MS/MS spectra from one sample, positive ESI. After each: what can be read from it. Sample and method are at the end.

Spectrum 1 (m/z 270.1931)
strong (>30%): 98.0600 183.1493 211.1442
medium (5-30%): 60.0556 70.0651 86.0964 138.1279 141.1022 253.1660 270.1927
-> C12H24N5O2+; most likely C12H23N5O2 as [M+H]+. No structure assigned. Confidence 1.00. Retention 2.2 min.
Chance of each structure for C12H23N5O2 [M+H]+: cyclo(L-Leu-Arg), CC(C)CC1NC(=O)C(CCCNC(=N)N)NC1=O: 0.44 | CCC(C)C1NC(=O)C(CCCNC(=N)N)NC1=O (in silico): 0.07 | other: 0.49
Assigned peaks: 70.0651: C4H8N+ | 86.0964: C5H12N+ (loss of C7H12N4O2) | 98.0600: C5H8NO+ (loss of C7H16N4O) | 138.1279: C9H16N+ (loss of C3H8N4O2) | 141.1022: C7H13N2O+ (loss of C5H11N3O) | 183.1493: C10H19N2O+ (loss of C2H5N3O) | 211.1442: C11H19N2O2+ (loss of CH5N3) | 253.1660: C12H21N4O2+ (loss of NH3) | 270.1927: C12H24N5O2+ precursor

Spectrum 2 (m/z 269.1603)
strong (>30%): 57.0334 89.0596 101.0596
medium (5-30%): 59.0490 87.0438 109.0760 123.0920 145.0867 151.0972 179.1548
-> C11H25O7+; most likely C11H24O7 as [M+H]+. No structure assigned. Confidence 0.94. Retention 2.0 min.
Chance of each structure for C11H24O7 [M+H]+: 1,3-bis[2-(2-hydroxyethoxy)ethoxy]propan-2-ol, OCCOCCOCC(O)COCCOCCO: 0.21 | 2-[2-[2,3-bis(2-hydroxyethoxy)propoxy]ethoxy]ethanol, OCCOCCOCC(COCCO)OCCO: 0.09 | 2-[2-[1,3-bis(2-hydroxyethoxy)propan-2-yloxy]ethoxy]ethanol, OCCOCCOC(COCCO)COCCO: 0.07 | OCCOCCOCC(CO)OCCOCCO (in silico): 0.03 | other: 0.60
Assigned peaks: 57.0334: C3H5O+ | 59.0490: C3H7O+ | 87.0438: C4H7O2+ (loss of C7H18O5) | 89.0596: C4H9O2+ (loss of C7H16O5) | 101.0596: C5H9O2+ (loss of C6H16O5) | 145.0867: C7H13O3+ (loss of C4H12O4) | 151.0972: C6H15O4+ (loss of C5H10O3)

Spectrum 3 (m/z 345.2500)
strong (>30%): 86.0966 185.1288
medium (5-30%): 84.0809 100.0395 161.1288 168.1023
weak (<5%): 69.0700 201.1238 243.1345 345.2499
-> C16H33N4O4+; most likely C16H32N4O4 as [M+H]+. No structure assigned. Confidence 0.99. Retention 2.1 min.
Chance of each structure for C16H32N4O4 [M+H]+: CC(=O)N(O)CCCCCNC(=O)CCC(=O)NCCCCCN (in silico): 0.10 | CC(=O)NCCCCCN(O)C(=O)CCC(=O)NCCCCCN (in silico): 0.04 | other: 0.86
Assigned peaks: 69.0700: C5H9+ | 84.0809: C5H10N+ | 86.0966: C5H12N+ | 100.0395: C4H6NO2+ | 161.1288: C7H17N2O2+ (loss of C9H16N2O2) | 168.1023: C9H14NO2+ (loss of C7H19N3O2) | 185.1288: C9H17N2O2+ (loss of C7H16N2O2) | 345.2499: C16H33N4O4+ precursor

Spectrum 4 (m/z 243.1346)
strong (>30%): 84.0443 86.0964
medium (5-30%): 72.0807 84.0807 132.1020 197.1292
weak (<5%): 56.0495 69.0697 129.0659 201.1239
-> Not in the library, but it fragments like Pro-ile (CCC(C)C(NC(=O)C1CCCN1)C(=O)O) offset by +13.9793 = +O -H2. (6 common, 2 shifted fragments) Ion C11H19N2O4+, neutral C11H18N2O4. Suggests CH2 oxidized to a carbonyl. The link is tentative. Retention 2.2 min.
Assigned peaks: 69.0697: C5H9+ (loss of C6H10N2O4) | 72.0807: C4H10N+ (loss of C7H9NO4) | 84.0443: C4H6NO+ (loss of C7H13NO3) | 84.0807: C5H10N+ (loss of C6H9NO4) | 86.0964: C5H12N+ (loss of C6H7NO4) | 132.1020: C6H14NO2+ (loss of C5H5NO2) | 197.1292: C10H17N2O2+ (loss of CH2O2)

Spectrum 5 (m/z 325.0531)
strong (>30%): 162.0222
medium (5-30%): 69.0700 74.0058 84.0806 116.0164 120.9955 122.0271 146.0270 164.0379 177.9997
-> Tentative: N,N'-Diacetyl-L-cystine (C10H16N2O6S2, [M+H]+), S(CC(NC(C)=O)C(=O)O)SCC(NC(C)=O)C(=O)O, or a close isomer. Retention 2.0 min.
Assigned peaks: 74.0058: C2H4NS+ | 116.0164: C4H6NOS+ | 120.9955: C3H5O3S+ | 122.0271: C3H8NO2S+ | 146.0270: C5H8NO2S+ (loss of C5H9NO4S) | 162.0222: C5H8NO3S+ (loss of C5H9NO3S) | 164.0379: C5H10NO3S+ (loss of C5H7NO3S) | 177.9997: C5H8NO2S2+ (loss of C5H9NO4)

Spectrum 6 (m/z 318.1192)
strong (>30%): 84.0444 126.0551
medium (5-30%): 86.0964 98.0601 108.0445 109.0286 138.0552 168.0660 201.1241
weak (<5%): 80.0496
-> The ion is C13H20NO8+. Confidence 1.00. Retention 2.1 min.
Assigned peaks: 80.0496: C5H6N+ | 84.0444: C4H6NO+ | 86.0964: C5H12N+ | 98.0601: C5H8NO+ | 108.0445: C6H6NO+ | 109.0286: C6H5O2+ | 126.0551: C6H8NO2+ (loss of C7H12O6) | 138.0552: C7H8NO2+ (loss of C6H12O6) | 168.0660: C8H10NO3+ (loss of C5H10O5)

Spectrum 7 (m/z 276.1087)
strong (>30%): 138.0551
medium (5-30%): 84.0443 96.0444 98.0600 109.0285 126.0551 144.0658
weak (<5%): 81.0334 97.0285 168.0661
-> The ion is C11H18NO7+. Confidence 1.00. Retention 1.7 min.
Assigned peaks: 84.0443: C4H6NO+ (loss of C7H12O6) | 96.0444: C5H6NO+ (loss of C6H12O6) | 97.0285: C5H5O2+ (loss of C6H13NO5) | 98.0600: C5H8NO+ (loss of C6H10O6) | 109.0285: C6H5O2+ (loss of C5H13NO5) | 126.0551: C6H8NO2+ (loss of C5H10O5) | 138.0551: C7H8NO2+ (loss of C4H10O5) | 144.0658: C6H10NO3+ (loss of C5H8O4)

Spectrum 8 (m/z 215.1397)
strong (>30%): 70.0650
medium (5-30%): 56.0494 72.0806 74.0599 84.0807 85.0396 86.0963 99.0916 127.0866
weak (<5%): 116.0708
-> Tentative: H-Pro-Val-OH (C10H18N2O3, [M+H]+), CC(C)C(NC(=O)C1CCCN1)C(=O)O, or a close isomer. Retention 1.8 min.
Assigned peaks: 70.0650: C4H8N+ (loss of C6H11NO3) | 72.0806: C4H10N+ (loss of C6H9NO3) | 74.0599: C3H8NO+ (loss of C7H11NO2) | 84.0807: C5H10N+ (loss of C5H9NO3) | 86.0963: C5H12N+ (loss of C5H7NO3) | 116.0708: C5H10NO2+ (loss of C5H9NO)

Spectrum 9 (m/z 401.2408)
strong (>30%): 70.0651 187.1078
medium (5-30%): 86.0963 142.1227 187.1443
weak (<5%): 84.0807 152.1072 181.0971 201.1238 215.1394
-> C18H33N4O6+; most likely C18H32N4O6 as [M+H]+. No structure assigned. Class: Polypeptides. Confidence 0.98. Retention 2.0 min.
Chance of each structure for C18H32N4O6 [M+H]+: CCC(C)C(NC(=O)C(N)C(C)O)C(=O)N1CCCC1C(=O)NC(C)C(=O)O (in silico): 0.08 | CC(C)CC(NC(=O)C(N)C(C)O)C(=O)N1CCCC1C(=O)NC(C)C(=O)O (in silico): 0.06 | other: 0.86
Assigned peaks: 70.0651: C4H8N+ | 86.0963: C5H12N+ | 142.1227: C8H16NO+ | 187.1078: C8H15N2O3+ | 187.1443: C9H19N2O2+

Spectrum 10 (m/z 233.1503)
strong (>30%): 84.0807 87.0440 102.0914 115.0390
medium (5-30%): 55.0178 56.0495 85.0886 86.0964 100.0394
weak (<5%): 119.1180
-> C10H21N2O4+; most likely C10H20N2O4 as [M+H]+. No structure assigned. Confidence 1.00. Retention 1.9 min.
Chance of each structure for C10H20N2O4 [M+H]+: COC(=O)CCC(=O)N(O)CCCCCN (in silico): 0.24 | other: 0.76
Assigned peaks: 55.0178: C3H3O+ (loss of C7H18N2O3) | 56.0495: C3H6N+ (loss of C7H15NO4) | 84.0807: C5H10N+ (loss of C5H11NO4) | 86.0964: C5H12N+ (loss of C5H9NO4) | 87.0440: C4H7O2+ (loss of C6H14N2O2) | 100.0394: C4H6NO2+ (loss of C6H15NO2) | 102.0914: C5H12NO+ (loss of C5H9NO3) | 115.0390: C5H7O3+ (loss of C5H14N2O)

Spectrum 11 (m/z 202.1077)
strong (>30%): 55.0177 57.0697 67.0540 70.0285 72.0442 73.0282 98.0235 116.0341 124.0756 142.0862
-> The ion is C9H16NO4+. Confidence 1.00. Retention 1.9 min.
Assigned peaks: 55.0177: C3H3O+ (loss of C6H13NO3) | 57.0697: C4H9+ (loss of C5H7NO4) | 67.0540: C5H7+ (loss of C4H9NO4) | 70.0285: C3H4NO+ (loss of C6H12O3) | 72.0442: C3H6NO+ (loss of C6H10O3) | 73.0282: C3H5O2+ (loss of C6H11NO2) | 98.0235: C4H4NO2+ (loss of C5H12O2) | 116.0341: C4H6NO3+ (loss of C5H10O) | 124.0756: C7H10NO+ (loss of C2H6O3) | 142.0862: C7H12NO2+ (loss of C2H4O2)

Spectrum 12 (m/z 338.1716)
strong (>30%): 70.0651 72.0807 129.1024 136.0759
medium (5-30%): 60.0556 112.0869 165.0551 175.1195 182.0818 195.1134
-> C16H24N3O5+; most likely C16H23N3O5 as [M+H]+. No structure assigned. Confidence 0.94. Retention 2.3 min.
Chance of each structure for C16H23N3O5 [M+H]+: Gly-Val-Tyr, CC(C)C(NC(=O)CN)C(=O)NC(Cc1ccc(O)cc1)C(=O)O: 0.45 | Val-Gly-Tyr, CC(C)C(N)C(=O)NCC(=O)NC(Cc1ccc(O)cc1)C(=O)O: 0.05 | other: 0.50
Assigned peaks: 70.0651: C4H8N+ | 72.0807: C4H10N+ | 112.0869: C5H10N3+ | 129.1024: C6H13N2O+ | 136.0759: C8H10NO+ | 165.0551: C9H9O3+ (loss of C7H15N3O2) | 182.0818: C9H12NO3+ (loss of C7H12N2O2) | 195.1134: C10H15N2O2+ (loss of C6H9NO3)

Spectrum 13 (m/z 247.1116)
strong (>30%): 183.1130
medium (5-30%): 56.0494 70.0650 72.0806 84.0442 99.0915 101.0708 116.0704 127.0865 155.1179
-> C10H19N2O3S+; most likely C10H18N2O3S as [M+H]+. No structure assigned. Class: Carboxylic acids and derivatives. Confidence 0.97. Retention 1.9 min.
Assigned peaks: 56.0494: C3H6N+ (loss of C7H13NO3S) | 70.0650: C4H8N+ (loss of C6H11NO3S) | 72.0806: C4H10N+ (loss of C6H9NO3S) | 84.0442: C4H6NO+ (loss of C6H13NO2S) | 99.0915: C5H11N2+ (loss of C5H8O3S) | 101.0708: C4H9N2O+ (loss of C6H10O2S) | 116.0704: C5H10NO2+ (loss of C5H9NOS) | 127.0865: C6H11N2O+ (loss of C4H8O2S) | 155.1179: C8H15N2O+ (loss of C2H4O2S) | 183.1130: C9H15N2O2+ (loss of CH4OS)

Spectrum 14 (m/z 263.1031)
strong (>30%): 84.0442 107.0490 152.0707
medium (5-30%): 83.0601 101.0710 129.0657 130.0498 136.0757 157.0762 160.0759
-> The ion is C13H15N2O4+. Confidence 1.00. Retention 1.9 min.
Assigned peaks: 83.0601: C4H7N2+ (loss of C9H8O4) | 84.0442: C4H6NO+ (loss of C9H9NO3) | 101.0710: C4H9N2O+ (loss of C9H6O3) | 107.0490: C7H7O+ (loss of C6H8N2O3) | 129.0657: C5H9N2O2+ (loss of C8H6O2) | 130.0498: C5H8NO3+ (loss of C8H7NO) | 136.0757: C8H10NO+ (loss of C5H5NO3) | 152.0707: C8H10NO2+ (loss of C5H5NO2) | 157.0762: C10H9N2+ (loss of C3H6O4) | 160.0759: C10H10NO+ (loss of C3H5NO3)

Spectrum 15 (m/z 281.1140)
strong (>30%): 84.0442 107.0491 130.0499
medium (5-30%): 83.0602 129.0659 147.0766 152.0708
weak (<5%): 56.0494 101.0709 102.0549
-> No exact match. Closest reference: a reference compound, NC(=O)CCC(NC(=O)CCc1ccccc1)C(=O)O ([M+H]+ 279.1339), shifted by +1.9793 (+O -CH2). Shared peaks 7, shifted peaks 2. Likely C13H16N2O5, observed as [M+H]+. Retention 1.9 min.
Assigned peaks: 83.0602: C4H7N2+ (loss of C9H10O5) | 84.0442: C4H6NO+ (loss of C9H11NO4) | 101.0709: C4H9N2O+ (loss of C9H8O4) | 102.0549: C4H8NO2+ (loss of C9H9NO3) | 107.0491: C7H7O+ (loss of C6H10N2O4) | 129.0659: C5H9N2O2+ (loss of C8H8O3) | 130.0499: C5H8NO3+ (loss of C8H9NO2) | 147.0766: C5H11N2O3+ (loss of C8H6O2) | 152.0708: C8H10NO2+ (loss of C5H7NO3)

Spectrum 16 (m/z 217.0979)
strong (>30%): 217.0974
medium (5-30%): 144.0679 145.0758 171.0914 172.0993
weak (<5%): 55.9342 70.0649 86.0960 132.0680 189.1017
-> C12H13N2O2+; most likely C12H12N2O2 as [M+H]+. No structure assigned. Confidence 0.96. Retention 1.9 min.
Chance of each structure for C12H12N2O2 [M+H]+: O=C(O)C1CCC2=Nc3ccccc3CN21: 0.13 | 2-[4-(1H-imidazol-2-yl)phenyl]propanoic acid, CC(C(=O)O)c1ccc(-c2ncc[nH]2)cc1: 0.06 | other: 0.81
Assigned peaks: 70.0649: C4H8N+ (loss of C8H5NO2) | 132.0680: C8H8N2+• | 144.0679: C9H8N2+• | 145.0758: C9H9N2+ (loss of C3H4O2) | 171.0914: C11H11N2+ (loss of CH2O2) | 172.0993: C11H12N2+• | 189.1017: C11H13N2O+ (loss of CO) | 217.0974: C12H13N2O2+ precursor

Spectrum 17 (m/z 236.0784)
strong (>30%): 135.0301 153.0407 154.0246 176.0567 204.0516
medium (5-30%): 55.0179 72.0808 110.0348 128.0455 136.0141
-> C9H10N5O3+; most likely C9H9N5O3 as [M+H]+. No structure assigned. Confidence 0.84. Retention 1.8 min.
Assigned peaks: 55.0179: C3H3O+ (loss of C6H7N5O2) | 110.0348: C4H4N3O+ (loss of C5H6N2O2) | 128.0455: C4H6N3O2+ (loss of C5H4N2O) | 135.0301: C5H3N4O+ (loss of C4H7NO2) | 153.0407: C5H5N4O2+ (loss of C4H5NO) | 154.0246: C5H4N3O3+ (loss of C4H6N2) | 176.0567: C7H6N5O+ (loss of C2H4O2) | 204.0516: C8H6N5O2+ (loss of CH4O)

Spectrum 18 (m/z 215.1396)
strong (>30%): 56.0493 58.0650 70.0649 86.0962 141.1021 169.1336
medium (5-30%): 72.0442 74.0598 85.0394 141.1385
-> C10H19N2O3+; most likely C10H18N2O3 as [M+H]+. No structure assigned. Confidence 0.97. Retention 2.3 min.
Assigned peaks: 56.0493: C3H6N+ (loss of C7H13NO3) | 58.0650: C3H8N+ (loss of C7H11NO3) | 70.0649: C4H8N+ (loss of C6H11NO3) | 72.0442: C3H6NO+ (loss of C7H13NO2) | 74.0598: C3H8NO+ (loss of C7H11NO2) | 85.0394: C3H5N2O+ (loss of C7H14O2) | 86.0962: C5H12N+ (loss of C5H7NO3) | 141.1021: C7H13N2O+ (loss of C3H6O2) | 141.1385: C8H17N2+ (loss of C2H2O3) | 169.1336: C9H17N2O+ (loss of CH2O2)

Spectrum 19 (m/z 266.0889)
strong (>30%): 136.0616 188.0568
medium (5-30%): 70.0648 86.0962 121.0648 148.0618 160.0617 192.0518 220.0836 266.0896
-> C10H12N5O4+; most likely C10H11N5O4 as [M+H]+. No structure assigned. Confidence 0.93. Retention 1.8 min.
Chance of each structure for C10H11N5O4 [M+H]+: COC(=O)CC(Nc1ncnc2nc[nH]c12)C(=O)O (in silico): 0.10 | 2-(7H-purin-6-ylamino)pentanedioic acid, O=C(O)CCC(Nc1ncnc2nc[nH]c12)C(=O)O: 0.04 | other: 0.86
Assigned peaks: 70.0648: C4H8N+ (loss of C6H4N4O4) | 136.0616: C5H6N5+ (loss of C5H6O4) | 148.0618: C6H6N5+ (loss of C4H6O4) | 160.0617: C7H6N5+ (loss of C3H6O4) | 188.0568: C8H6N5O+ (loss of C2H6O3) | 192.0518: C7H6N5O2+ (loss of C3H6O2) | 220.0836: C9H10N5O2+ (loss of CH2O2) | 266.0896: C10H12N5O4+ precursor

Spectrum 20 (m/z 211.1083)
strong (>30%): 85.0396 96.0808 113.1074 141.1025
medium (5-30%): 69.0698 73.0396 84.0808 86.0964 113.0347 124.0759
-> The ion is C10H15N2O3+. Class: Carboxylic acids and derivatives. Confidence 0.94. Retention 2.2 min.
Assigned peaks: 69.0698: C5H9+ (loss of C5H6N2O3) | 73.0396: C2H5N2O+ (loss of C8H10O2) | 84.0808: C5H10N+ (loss of C5H5NO3) | 85.0396: C3H5N2O+ (loss of C7H10O2) | 86.0964: C5H12N+ (loss of C5H3NO3) | 96.0808: C6H10N+ (loss of C4H5NO3) | 113.0347: C4H5N2O2+ (loss of C6H10O) | 113.1074: C6H13N2+ (loss of C4H2O3) | 124.0759: C7H10NO+ (loss of C3H5NO2) | 141.1025: C7H13N2O+ (loss of C3H2O2)

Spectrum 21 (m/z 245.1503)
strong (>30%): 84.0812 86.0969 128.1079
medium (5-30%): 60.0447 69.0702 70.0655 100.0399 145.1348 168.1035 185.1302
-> C11H21N2O4+; most likely C11H20N2O4 as [M+H]+. No structure assigned. Confidence 0.93. Retention 2.3 min.
Chance of each structure for C11H20N2O4 [M+H]+: CC(=O)NCCCCCNC(=O)CCC(=O)O (in silico): 0.20 | other: 0.80
Assigned peaks: 60.0447: C2H6NO+ (loss of C9H15NO3) | 69.0702: C5H9+ (loss of C6H12N2O4) | 70.0655: C4H8N+ (loss of C7H13NO4) | 84.0812: C5H10N+ (loss of C6H11NO4) | 86.0969: C5H12N+ (loss of C6H9NO4) | 100.0399: C4H6NO2+ (loss of C7H15NO2) | 128.1079: C7H14NO+ (loss of C4H7NO3)

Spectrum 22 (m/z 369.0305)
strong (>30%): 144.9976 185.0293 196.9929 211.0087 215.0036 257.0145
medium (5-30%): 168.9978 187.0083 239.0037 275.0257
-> Level 4: C11H13O14+. Retention 2.1 min.
Assigned peaks: 144.9976: CH5O8+ | 168.9978: C3H5O8+ | 185.0293: C4H9O8+ (loss of C7H4O6) | 187.0083: C3H7O9+ (loss of C8H6O5) | 196.9929: C4H5O9+ (loss of C7H8O5) | 211.0087: C5H7O9+ (loss of C6H6O5) | 215.0036: C4H7O10+ (loss of C7H6O4) | 239.0037: C6H7O10+ (loss of C5H6O4) | 257.0145: C6H9O11+ (loss of C5H4O3)

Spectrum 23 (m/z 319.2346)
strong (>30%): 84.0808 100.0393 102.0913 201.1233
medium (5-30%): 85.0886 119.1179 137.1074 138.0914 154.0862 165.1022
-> C14H31N4O4+; most likely C14H30N4O4 as [M+H]+. No structure assigned. Confidence 0.93. Retention 2.0 min.
Chance of each structure for C14H30N4O4 [M+H]+: NCCCCCN(O)C(=O)CCC(=O)NCCCCCNO (in silico): 0.17 | NCCCCCN(O)C(=O)CCC(=O)N(O)CCCCCN (in silico): 0.04 | other: 0.79
Assigned peaks: 84.0808: C5H10N+ | 100.0393: C4H6NO2+ | 102.0913: C5H12NO+ | 119.1179: C5H15N2O+ | 137.1074: C8H13N2+ (loss of C6H18N2O4) | 138.0914: C8H12NO+ (loss of C6H19N3O3) | 154.0862: C8H12NO2+ (loss of C6H19N3O2) | 165.1022: C9H13N2O+ (loss of C5H18N2O3) | 201.1233: C9H17N2O3+ (loss of C5H14N2O)

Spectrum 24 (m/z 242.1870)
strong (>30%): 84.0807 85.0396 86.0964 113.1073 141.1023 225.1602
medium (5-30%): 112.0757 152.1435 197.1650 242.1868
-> C12H24N3O2+; most likely C12H23N3O2 as [M+H]+. No structure assigned. Confidence 0.72. Retention 2.3 min.
Chance of each structure for C12H23N3O2 [M+H]+: 3-(4-aminobutyl)-6-(2-methylpropyl)piperazine-2,5-dione, CC(C)CC1NC(=O)C(CCCCN)NC1=O: 0.23 | 3-(4-aminobutyl)-6-[(2S)-butan-2-yl]piperazine-2,5-dione, CCC(C)C1NC(=O)C(CCCCN)NC1=O (in silico): 0.04 | other: 0.73
Assigned peaks: 84.0807: C5H10N+ (loss of C7H14N2O2) | 85.0396: C3H5N2O+ (loss of C9H19NO) | 86.0964: C5H12N+ (loss of C7H12N2O2) | 112.0757: C6H10NO+ (loss of C6H14N2O) | 113.1073: C6H13N2+ (loss of C6H11NO2) | 141.1023: C7H13N2O+ (loss of C5H11NO) | 152.1435: C10H18N+ (loss of C2H6N2O2) | 197.1650: C11H21N2O+ (loss of CH3NO) | 225.1602: C12H21N2O2+ (loss of NH3) | 242.1868: C12H24N3O2+ precursor

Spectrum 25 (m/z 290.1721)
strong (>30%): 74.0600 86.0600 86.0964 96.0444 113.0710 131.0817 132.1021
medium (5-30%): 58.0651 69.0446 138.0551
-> C12H24N3O5+; most likely C12H23N3O5 as [M+H]+. No structure assigned. Confidence 0.96. Retention 2.2 min.
Assigned peaks: 58.0651: C3H8N+ | 69.0446: C3H5N2+ | 74.0600: C3H8NO+ | 86.0600: C4H8NO+ | 86.0964: C5H12N+ | 96.0444: C5H6NO+ (loss of C7H18N2O4) | 113.0710: C5H9N2O+ (loss of C7H15NO4) | 131.0817: C5H11N2O2+ (loss of C7H13NO3) | 132.1021: C6H14NO2+ (loss of C6H10N2O3) | 138.0551: C7H8NO2+ (loss of C5H16N2O3)

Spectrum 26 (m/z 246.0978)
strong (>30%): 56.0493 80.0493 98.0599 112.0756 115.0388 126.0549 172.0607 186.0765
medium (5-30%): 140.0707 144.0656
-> C10H16NO6+; most likely C10H15NO6 as [M+H]+. No structure assigned. Confidence 0.90. Retention 2.1 min.
Assigned peaks: 56.0493: C3H6N+ (loss of C7H10O6) | 80.0493: C5H6N+ (loss of C5H10O6) | 98.0599: C5H8NO+ (loss of C5H8O5) | 112.0756: C6H10NO+ (loss of C4H6O5) | 115.0388: C5H7O3+ (loss of C5H9NO3) | 126.0549: C6H8NO2+ (loss of C4H8O4) | 140.0707: C7H10NO2+ (loss of C3H6O4) | 144.0656: C6H10NO3+ (loss of C4H6O3) | 172.0607: C7H10NO4+ (loss of C3H6O2) | 186.0765: C8H12NO4+ (loss of C2H4O2)

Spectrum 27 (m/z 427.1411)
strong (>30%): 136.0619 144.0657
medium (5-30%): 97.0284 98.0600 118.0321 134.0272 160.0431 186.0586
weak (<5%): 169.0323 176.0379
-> C16H23N6O6S+; most likely C16H22N6O6S as [M+H]+. No structure assigned. Confidence 0.97. Retention 1.9 min.
Chance of each structure for C16H22N6O6S [M+H]+: CC(=O)NC(CCSCC1OC(n2cnc3c(N)ncnc32)C(O)C1O)C(=O)O (in silico): 0.21 | other: 0.79
Assigned peaks: 97.0284: C5H5O2+ | 98.0600: C5H8NO+ | 118.0321: C4H8NOS+ | 134.0272: C4H8NO2S+ | 136.0619: C5H6N5+ | 144.0657: C6H10NO3+ | 160.0431: C6H10NO2S+ | 169.0323: C8H9O2S+ | 186.0586: C8H12NO2S+

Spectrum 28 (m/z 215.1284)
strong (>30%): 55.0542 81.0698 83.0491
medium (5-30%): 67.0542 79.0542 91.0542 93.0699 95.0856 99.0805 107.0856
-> C11H19O4+; most likely C11H18O4 as [M+H]+. No structure assigned. Confidence 0.96. Retention 2.4 min.
Assigned peaks: 55.0542: C4H7+ (loss of C7H12O4) | 67.0542: C5H7+ (loss of C6H12O4) | 79.0542: C6H7+ (loss of C5H12O4) | 81.0698: C6H9+ (loss of C5H10O4) | 83.0491: C5H7O+ (loss of C6H12O3) | 91.0542: C7H7+ (loss of C4H12O4) | 93.0699: C7H9+ (loss of C4H10O4) | 95.0856: C7H11+ (loss of C4H8O4) | 99.0805: C6H11O+ (loss of C5H8O3) | 107.0856: C8H11+ (loss of C3H8O4)

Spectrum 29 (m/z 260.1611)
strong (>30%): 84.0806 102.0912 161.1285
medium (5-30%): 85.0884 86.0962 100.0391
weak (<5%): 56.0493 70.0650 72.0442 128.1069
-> C11H22N3O4+; most likely C11H21N3O4 as [M+H]+. No structure assigned. Confidence 0.97. Retention 2.3 min.
Chance of each structure for C11H21N3O4 [M+H]+: CC(=O)NCCCCCN(O)C(=O)CCC(N)=O (in silico): 0.20 | N'-[5-[acetyl(hydroxy)amino]pentyl]butanediamide, CC(=O)N(O)CCCCCNC(=O)CCC(N)=O: 0.07 | other: 0.73
Assigned peaks: 56.0493: C3H6N+ | 84.0806: C5H10N+ (loss of C6H12N2O4) | 86.0962: C5H12N+ (loss of C6H10N2O4) | 100.0391: C4H6NO2+ (loss of C7H16N2O2) | 102.0912: C5H12NO+ (loss of C6H10N2O3) | 161.1285: C7H17N2O2+ (loss of C4H5NO2)

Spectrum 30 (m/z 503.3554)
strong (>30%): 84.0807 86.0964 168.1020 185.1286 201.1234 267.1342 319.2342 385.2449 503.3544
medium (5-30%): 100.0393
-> C23H47N6O6+; most likely C23H46N6O6 as [M+H]+. No structure assigned. Confidence 0.96. Retention 2.0 min.
Chance of each structure for C23H46N6O6 [M+H]+: NCCCCCN(O)C(=O)CCC(=O)NCCCCCNC(=O)CCC(=O)N(O)CCCCCN: 0.13 | NCCCCCNC(=O)CCC(=O)N(O)CCCCCNC(=O)CCC(=O)N(O)CCCCCN (in silico): 0.10 | other: 0.77
Assigned peaks: 84.0807: C5H10N+ | 86.0964: C5H12N+ | 100.0393: C4H6NO2+ | 168.1020: C9H14NO2+ | 185.1286: C9H17N2O2+ | 201.1234: C9H17N2O3+ | 267.1342: C13H19N2O4+ | 319.2342: C14H31N4O4+ (loss of C9H16N2O2) | 385.2449: C18H33N4O5+ (loss of C5H14N2O) | 503.3544: C23H47N6O6+ precursor

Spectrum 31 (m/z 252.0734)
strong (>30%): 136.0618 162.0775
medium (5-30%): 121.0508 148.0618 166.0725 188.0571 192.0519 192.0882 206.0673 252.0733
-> The ion is C9H10N5O4+. Confidence 1.00. Retention 1.8 min.
Assigned peaks: 121.0508: C5H5N4+ (loss of C4H5NO4) | 136.0618: C5H6N5+ (loss of C4H4O4) | 148.0618: C6H6N5+ (loss of C3H4O4) | 162.0775: C7H8N5+ (loss of C2H2O4) | 166.0725: C6H8N5O+ (loss of C3H2O3) | 188.0571: C8H6N5O+ (loss of CH2O2 + H2O) | 192.0519: C7H6N5O2+ (loss of C2H4O2) | 206.0673: C8H8N5O2+ (loss of CH2O2) | 252.0733: C9H10N5O4+ precursor

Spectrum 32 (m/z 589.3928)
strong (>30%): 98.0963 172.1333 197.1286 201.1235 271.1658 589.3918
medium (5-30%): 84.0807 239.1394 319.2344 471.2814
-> C27H53N6O8+; most likely C27H52N6O8 as [M+H]+. No structure assigned. Confidence 0.99. Retention 2.3 min.
Assigned peaks: 84.0807: C5H10N+ | 98.0963: C6H12N+ | 172.1333: C9H18NO2+ | 197.1286: C10H17N2O2+ | 201.1235: C9H17N2O3+ | 239.1394: C12H19N2O3+ | 319.2344: C14H31N4O4+ | 471.2814: C22H39N4O7+ (loss of C5H14N2O) | 589.3918: C27H53N6O8+ precursor

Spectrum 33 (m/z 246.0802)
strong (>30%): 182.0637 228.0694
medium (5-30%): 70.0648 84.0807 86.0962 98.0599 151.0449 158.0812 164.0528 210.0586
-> C10H16NO4S+; most likely C10H15NO4S as [M+H]+. No structure assigned. Confidence 0.72. Retention 2.3 min.
Assigned peaks: 70.0648: C4H8N+ (loss of C6H8O4S) | 84.0807: C5H10N+ (loss of C5H6O4S) | 86.0962: C5H12N+ (loss of C5H4O4S) | 98.0599: C5H8NO+ (loss of C5H8O3S) | 151.0449: C8H9NS+• | 158.0812: C7H12NO3+ (loss of C3H4OS) | 164.0528: C9H10NS+ (loss of CH6O4) | 182.0637: C9H12NOS+ (loss of CH2O2 + H2O) | 210.0586: C10H12NO2S+ (loss of 2 H2O) | 228.0694: C10H14NO3S+ (loss of H2O)

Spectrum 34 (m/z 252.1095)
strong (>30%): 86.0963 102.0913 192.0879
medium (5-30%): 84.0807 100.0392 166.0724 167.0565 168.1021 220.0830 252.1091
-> Tentative composition C10H14N5O3+. Confidence 0.60. Retention 1.9 min.
Assigned peaks: 84.0807: C5H10N+ (loss of C5H4N4O3) | 100.0392: C4H6NO2+ (loss of C6H8N4O) | 166.0724: C6H8N5O+ (loss of C4H6O2) | 167.0565: C6H7N4O2+ (loss of C4H7NO) | 192.0879: C8H10N5O+ (loss of C2H4O2) | 220.0830: C9H10N5O2+ (loss of CH4O) | 252.1091: C10H14N5O3+ precursor

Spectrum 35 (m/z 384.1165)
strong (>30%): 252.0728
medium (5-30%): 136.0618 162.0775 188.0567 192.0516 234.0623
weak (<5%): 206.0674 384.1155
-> [M+H]+, C14H17N5O8, OC1C(O)C(CO)OC1n1cnc2c(NC(CC(=O)O)C(=O)O)ncnc21, S-N6-succinyladenosine [level 2]. Retention 1.8 min.
Assigned peaks: 136.0618: C5H6N5+ protonated adenine | 162.0775: C7H8N5+ | 188.0567: C8H6N5O+ (loss of C6H12O7) | 192.0516: C7H6N5O2+ (loss of C7H12O6) | 206.0674: C8H8N5O2+ (loss of C6H10O6) | 234.0623: C9H8N5O3+ (loss of C5H10O5) | 252.0728: C9H10N5O4+ (loss of C5H8O4) | 384.1155: C14H18N5O8+ precursor

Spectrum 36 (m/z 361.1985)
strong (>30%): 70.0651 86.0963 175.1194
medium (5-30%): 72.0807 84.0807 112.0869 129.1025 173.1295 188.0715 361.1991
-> C17H25N6O3+; most likely C17H24N6O3 as [M+H]+. No structure assigned. Confidence 0.95. Retention 2.1 min.
Chance of each structure for C17H24N6O3 [M+H]+: N=C(N)NCCCC(N)C(=O)NC(Cc1c[nH]c2ccccc12)C(=O)O: 0.19 | other: 0.81
Assigned peaks: 70.0651: C4H8N+ | 72.0807: C4H10N+ | 84.0807: C5H10N+ | 86.0963: C5H12N+ | 112.0869: C5H10N3+ | 129.1025: C6H13N2O+ | 173.1295: C8H17N2O2+ (loss of C9H8N4O) | 175.1194: C6H15N4O2+ (loss of C11H10N2O) | 188.0715: C11H10NO2+ (loss of C6H15N5O) | 361.1991: C17H25N6O3+ precursor

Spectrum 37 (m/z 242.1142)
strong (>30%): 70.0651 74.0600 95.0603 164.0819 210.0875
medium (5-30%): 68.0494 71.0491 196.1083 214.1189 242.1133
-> C10H16N3O4+; most likely C10H15N3O4 as [M+H]+. No structure assigned. Confidence 0.86. Retention 1.9 min.
Chance of each structure for C10H15N3O4 [M+H]+: COCC(NC(=O)C1CCCN1C#N)C(=O)O (in silico): 0.08 | 2-imino-3-methylene-5-(carboxy-threoninyl)pyrrolidine, C=C1CC(C(=O)NC(C(=O)O)C(C)O)NC1=N: 0.04 | other: 0.88
Assigned peaks: 68.0494: C4H6N+ (loss of C6H10N2O4) | 70.0651: C4H8N+ (loss of C6H8N2O4) | 71.0491: C4H7O+ (loss of C6H9N3O3) | 74.0600: C3H8NO+ (loss of C7H8N2O3) | 95.0603: C5H7N2+ (loss of C5H9NO4) | 164.0819: C8H10N3O+ (loss of C2H6O3) | 196.1083: C9H14N3O2+ (loss of CH2O2) | 210.0875: C9H12N3O3+ (loss of CH4O) | 214.1189: C9H16N3O3+ (loss of CO) | 242.1133: C10H16N3O4+ precursor

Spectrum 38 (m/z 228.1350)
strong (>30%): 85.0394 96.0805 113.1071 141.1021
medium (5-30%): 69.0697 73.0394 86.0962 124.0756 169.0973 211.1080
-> C10H18N3O3+; most likely C10H17N3O3 as [M+H]+. No structure assigned. Class: Carboxylic acids and derivatives. Confidence 0.87. Retention 2.2 min.
Chance of each structure for C10H17N3O3 [M+H]+: Cordycedipeptide A, CCC(C)C1NC(=O)C(CC(N)=O)NC1=O: 0.39 | CC(C)CC1NC(=O)C(CC(N)=O)NC1=O: 0.20 | other: 0.41
Assigned peaks: 69.0697: C5H9+ (loss of C5H9N3O3) | 73.0394: C2H5N2O+ (loss of C8H13NO2) | 85.0394: C3H5N2O+ (loss of C7H13NO2) | 86.0962: C5H12N+ (loss of C5H6N2O3) | 96.0805: C6H10N+ (loss of C4H8N2O3) | 113.1071: C6H13N2+ (loss of C4H5NO3) | 124.0756: C7H10NO+ (loss of C3H8N2O2) | 141.1021: C7H13N2O+ (loss of C3H5NO2) | 169.0973: C8H13N2O2+ (loss of C2H5NO) | 211.1080: C10H15N2O3+ (loss of NH3)

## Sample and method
Sample origin: Streptomyces coelicolor
Mass spectrometer: Orbitrap ID-X
Method: Orbitrap ID-X LC-MS/MS
Extract: butanol
Dataset: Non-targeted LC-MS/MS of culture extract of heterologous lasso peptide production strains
